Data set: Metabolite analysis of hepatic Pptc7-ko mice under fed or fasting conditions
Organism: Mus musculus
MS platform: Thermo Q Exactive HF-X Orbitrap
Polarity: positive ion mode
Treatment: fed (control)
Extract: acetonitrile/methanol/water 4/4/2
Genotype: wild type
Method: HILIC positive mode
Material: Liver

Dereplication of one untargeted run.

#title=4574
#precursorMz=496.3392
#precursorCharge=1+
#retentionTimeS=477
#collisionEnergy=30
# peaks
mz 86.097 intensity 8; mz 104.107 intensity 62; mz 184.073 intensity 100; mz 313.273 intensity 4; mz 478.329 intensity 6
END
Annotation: Lipid: LPC 16:0 (C24H50NO7P, [M+H]+). Branching and the place of the chain on the backbone are not determined.
Fragment ions: 478.329 = C24H49NO6P+; 184.073 = C5H15NO4P+; 104.107 = C5H14NO+; 86.097 = C5H12N+

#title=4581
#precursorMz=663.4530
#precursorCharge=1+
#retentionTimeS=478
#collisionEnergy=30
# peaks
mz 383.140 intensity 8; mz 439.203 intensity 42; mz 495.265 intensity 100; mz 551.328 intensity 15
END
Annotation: Level 2: Tris(2,4-di-tert-butylphenyl)phosphate | C42H63O4P | [M+H]+ | CC(C)(C)c1ccc(OP(=O)(Oc2ccc(C(C)(C)C)cc2C(C)(C)C)Oc2ccc(C(C)(C)C)cc2C(C)(C)C)c(C(C)(C)C)c1. Belongs to Organic phosphoric acids and derivatives.
Fragment ions: 551.328 = C34H48O4P+; 495.265 = C30H40O4P+; 439.203 = C26H32O4P+; 383.140 = C22H24O4P+

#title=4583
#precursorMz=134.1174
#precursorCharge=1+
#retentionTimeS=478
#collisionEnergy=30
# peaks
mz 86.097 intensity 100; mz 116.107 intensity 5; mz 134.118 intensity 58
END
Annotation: The ion is C6H16NO2+. Class: Organonitrogen compounds.
Fragment ions: 134.118 = precursor; 116.107 = C6H14NO+; 86.097 = C5H12N+
